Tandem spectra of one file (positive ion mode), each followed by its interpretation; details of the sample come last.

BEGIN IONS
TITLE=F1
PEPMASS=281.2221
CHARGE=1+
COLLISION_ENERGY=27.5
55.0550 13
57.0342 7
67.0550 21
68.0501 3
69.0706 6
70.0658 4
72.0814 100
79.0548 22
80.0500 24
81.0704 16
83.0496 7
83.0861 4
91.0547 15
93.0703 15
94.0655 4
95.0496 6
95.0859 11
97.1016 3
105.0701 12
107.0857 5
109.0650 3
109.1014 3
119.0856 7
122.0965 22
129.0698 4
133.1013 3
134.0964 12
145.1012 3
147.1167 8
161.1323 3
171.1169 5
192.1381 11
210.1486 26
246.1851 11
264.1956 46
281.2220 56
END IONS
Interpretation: Composition C16H29N2O2+; not identified further.
Peak formulas, by exact mass: 55.0550: C4H7+; 57.0342: C3H5O+; 67.0550: C5H7+; 69.0706: C5H9+; 72.0814: C4H10N+; 79.0548: C6H7+; 80.0500: C5H6N+; 81.0704: C6H9+; 83.0496: C5H7O+ loss of C11H22N2O; 91.0547: C7H7+ loss of C9H22N2O2; 93.0703: C7H9+ loss of C9H20N2O2; 94.0655: C6H8N+ loss of C10H21NO2; 95.0496: C6H7O+ loss of C10H22N2O; 95.0859: C7H11+ loss of C9H18N2O2; 105.0701: C8H9+ loss of C8H20N2O2; 107.0857: C8H11+ loss of C8H18N2O2; 119.0856: C9H11+ loss of C7H18N2O2; 122.0965: C8H12N+ loss of C8H17NO2; 129.0698: C10H9+ loss of C6H20N2O2; 134.0964: C9H12N+ loss of C7H17NO2; 147.1167: C11H15+ loss of C5H14N2O2; 171.1169: C13H15+ loss of C3H14N2O2; 192.1381: C12H18NO+ loss of C4H11NO; 210.1486: C12H20NO2+ loss of C4H9N; 246.1851: C16H24NO+ loss of H2O + NH3; 264.1956: C16H26NO2+ loss of NH3; 281.2220: C16H29N2O2+ (precursor)

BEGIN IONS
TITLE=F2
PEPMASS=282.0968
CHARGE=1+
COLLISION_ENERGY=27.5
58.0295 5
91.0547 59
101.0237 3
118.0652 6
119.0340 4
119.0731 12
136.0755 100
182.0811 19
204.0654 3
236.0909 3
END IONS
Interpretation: Likely formula C13H15NO6 ([M+H]+, ion C13H16NO6+).
Peak formulas, by exact mass: 58.0295: C2H4NO+; 91.0547: C7H7+ loss of C6H9NO6; 118.0652: C8H8N+ loss of C5H8O6; 119.0340: C4H7O4+ loss of C9H9NO2; 119.0731: C8H9N+•; 136.0755: C8H10NO+ loss of C5H6O5; 182.0811: C9H12NO3+ loss of C4H4O3
Candidates for C13H15NO6 [M+H]+, with the chance of each: 0.08 COC(=O)CC(=O)N(O)C(Cc1ccccc1)C(=O)O (in silico); 0.05 COC(=O)CC(=O)ONC(Cc1ccccc1)C(=O)O (in silico); 0.87 something else

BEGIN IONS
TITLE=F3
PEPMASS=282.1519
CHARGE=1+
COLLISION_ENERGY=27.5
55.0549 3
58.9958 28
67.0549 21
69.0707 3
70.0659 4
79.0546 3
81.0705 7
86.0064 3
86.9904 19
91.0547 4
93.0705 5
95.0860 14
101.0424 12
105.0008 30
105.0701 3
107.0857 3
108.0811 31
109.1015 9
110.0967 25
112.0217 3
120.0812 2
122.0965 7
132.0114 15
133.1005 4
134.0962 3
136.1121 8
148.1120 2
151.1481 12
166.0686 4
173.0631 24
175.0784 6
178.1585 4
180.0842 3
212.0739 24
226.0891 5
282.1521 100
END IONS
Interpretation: Composition C15H24NO2S+; not identified further. Likely class: Carboxylic acids and derivatives.
Peak formulas, by exact mass: 55.0549: C4H7+; 58.9958: C2H3S+; 67.0549: C5H7+; 69.0707: C5H9+; 70.0659: C4H8N+; 79.0546: C6H7+; 81.0705: C6H9+; 86.0064: C3H4NS+ loss of C12H20O2; 86.9904: C3H3OS+ loss of C12H21NO; 91.0547: C7H7+ loss of C8H17NO2S; 93.0705: C7H9+ loss of C8H15NO2S; 95.0860: C7H11+ loss of C8H13NO2S; 101.0424: C5H9S+ loss of C10H15NO2; 105.0008: C3H5O2S+ loss of C12H19N; 105.0701: C8H9+ loss of C7H15NO2S; 107.0857: C8H11+ loss of C7H13NO2S; 108.0811: C7H10N+ loss of C8H14O2S; 109.1015: C8H13+ loss of C7H11NO2S; 110.0967: C7H12N+ loss of C8H12O2S; 112.0217: C5H6NS+ loss of C10H18O2; 120.0812: C8H10N+ loss of C7H14O2S; 122.0965: C8H12N+ loss of C7H12O2S; 132.0114: C4H6NO2S+ loss of C11H18; 133.1005: C10H13+ loss of C5H11NO2S; 134.0962: C9H12N+ loss of C6H12O2S; 136.1121: C9H14N+ loss of C6H10O2S; 148.1120: C10H14N+ loss of C5H10O2S; 151.1481: C11H19+ loss of C4H5NO2S; 166.0686: C9H12NS+ loss of C6H12O2; 173.0631: C8H13O2S+ loss of C7H11N; 175.0784: C8H15O2S+ loss of C7H9N; 178.1585: C12H20N+ loss of C3H4O2S; 180.0842: C10H14NS+ loss of C5H10O2; 212.0739: C10H14NO2S+ loss of C5H10; 226.0891: C11H16NO2S+ loss of C4H8; 282.1521: C15H24NO2S+ (precursor)

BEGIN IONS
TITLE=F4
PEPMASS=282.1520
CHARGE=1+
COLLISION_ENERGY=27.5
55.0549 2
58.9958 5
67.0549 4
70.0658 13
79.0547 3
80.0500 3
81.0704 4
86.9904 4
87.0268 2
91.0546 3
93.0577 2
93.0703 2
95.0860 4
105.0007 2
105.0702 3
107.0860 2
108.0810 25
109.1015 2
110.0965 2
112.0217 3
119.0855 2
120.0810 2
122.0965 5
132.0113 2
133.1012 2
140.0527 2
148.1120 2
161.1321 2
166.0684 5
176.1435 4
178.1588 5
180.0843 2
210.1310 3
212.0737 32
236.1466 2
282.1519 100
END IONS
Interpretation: Composition C15H24NO2S+; not identified further. Likely class: Carboxylic acids and derivatives.
Peak formulas, by exact mass: 55.0549: C4H7+; 58.9958: C2H3S+; 67.0549: C5H7+; 70.0658: C4H8N+; 79.0547: C6H7+; 80.0500: C5H6N+; 81.0704: C6H9+; 86.9904: C3H3OS+ loss of C12H21NO; 87.0268: C4H7S+ loss of C11H17NO2; 91.0546: C7H7+ loss of C8H17NO2S; 93.0703: C7H9+ loss of C8H15NO2S; 95.0860: C7H11+ loss of C8H13NO2S; 105.0007: C3H5O2S+ loss of C12H19N; 105.0702: C8H9+ loss of C7H15NO2S; 107.0860: C8H11+ loss of C7H13NO2S; 108.0810: C7H10N+ loss of C8H14O2S; 109.1015: C8H13+ loss of C7H11NO2S; 110.0965: C7H12N+ loss of C8H12O2S; 112.0217: C5H6NS+ loss of C10H18O2; 119.0855: C9H11+ loss of C6H13NO2S; 120.0810: C8H10N+ loss of C7H14O2S; 122.0965: C8H12N+ loss of C7H12O2S; 132.0113: C4H6NO2S+ loss of C11H18; 133.1012: C10H13+ loss of C5H11NO2S; 140.0527: C7H10NS+ loss of C8H14O2; 148.1120: C10H14N+ loss of C5H10O2S; 161.1321: C12H17+ loss of C3H7NO2S; 166.0684: C9H12NS+ loss of C6H12O2; 176.1435: C12H18N+ loss of C3H6O2S; 178.1588: C12H20N+ loss of C3H4O2S; 180.0843: C10H14NS+ loss of C5H10O2; 210.1310: C12H20NS+ loss of C3H4O2; 212.0737: C10H14NO2S+ loss of C5H10; 236.1466: C14H22NS+ loss of CH2O2; 282.1519: C15H24NO2S+ (precursor)

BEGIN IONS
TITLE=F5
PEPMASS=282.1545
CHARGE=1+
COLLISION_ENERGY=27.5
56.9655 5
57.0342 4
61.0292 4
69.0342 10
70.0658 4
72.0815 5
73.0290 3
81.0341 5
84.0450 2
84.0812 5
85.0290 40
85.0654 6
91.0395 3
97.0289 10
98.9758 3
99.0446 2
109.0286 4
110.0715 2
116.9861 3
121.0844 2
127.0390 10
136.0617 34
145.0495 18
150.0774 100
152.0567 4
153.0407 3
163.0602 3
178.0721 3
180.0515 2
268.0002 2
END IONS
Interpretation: Composition C11H24NO7+; not identified further.
Peak formulas, by exact mass: 61.0292: C2H5O2+; 69.0342: C4H5O+; 81.0341: C5H5O+; 85.0290: C4H5O2+ loss of C7H19NO5; 85.0654: C5H9O+ loss of C6H15NO6; 97.0289: C5H5O2+ loss of C6H19NO5; 127.0390: C6H7O3+ loss of C5H17NO4; 145.0495: C6H9O4+ loss of C5H15NO3; 150.0774: C5H12NO4+ loss of C6H12O3

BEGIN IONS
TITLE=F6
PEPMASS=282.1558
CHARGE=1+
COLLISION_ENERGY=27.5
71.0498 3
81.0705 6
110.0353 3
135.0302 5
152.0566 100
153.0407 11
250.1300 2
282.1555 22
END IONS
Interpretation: Likely formula C12H19N5O3 ([M+H]+, ion C12H20N5O3+). Likely class: Imidazopyrimidines.
Peak formulas, by exact mass: 81.0705: C6H9+; 135.0302: C5H3N4O+ loss of C7H17NO2; 152.0566: C5H6N5O+ loss of C7H14O2; 153.0407: C5H5N4O2+ loss of C7H15NO; 282.1555: C12H20N5O3+ (precursor)

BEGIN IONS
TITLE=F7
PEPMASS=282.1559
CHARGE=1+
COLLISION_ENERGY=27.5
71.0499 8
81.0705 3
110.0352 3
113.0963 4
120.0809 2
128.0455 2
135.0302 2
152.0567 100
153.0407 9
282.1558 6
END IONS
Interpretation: Likely formula C12H19N5O3 ([M+H]+, ion C12H20N5O3+).
Peak formulas, by exact mass: 71.0499: C4H7O+; 113.0963: C7H13O+ loss of C5H7N5O2; 152.0567: C5H6N5O+ loss of C7H14O2; 153.0407: C5H5N4O2+ loss of C7H15NO; 282.1558: C12H20N5O3+ (precursor)

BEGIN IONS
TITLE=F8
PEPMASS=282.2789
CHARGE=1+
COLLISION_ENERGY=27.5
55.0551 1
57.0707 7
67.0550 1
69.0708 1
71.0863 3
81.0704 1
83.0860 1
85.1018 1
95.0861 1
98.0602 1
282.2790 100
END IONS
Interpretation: Composition C18H36NO+; not identified further.
Peak formulas, by exact mass: 55.0551: C4H7+; 57.0707: C4H9+; 67.0550: C5H7+; 69.0708: C5H9+; 71.0863: C5H11+; 81.0704: C6H9+; 83.0860: C6H11+ loss of C12H25NO; 85.1018: C6H13+ loss of C12H23NO; 95.0861: C7H11+ loss of C11H25NO; 98.0602: C5H8NO+ loss of C13H28; 282.2790: C18H36NO+ (precursor)

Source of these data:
Organism listed for the study: Passiflora edulis
Mass spectrometer: Q Exactive
Study: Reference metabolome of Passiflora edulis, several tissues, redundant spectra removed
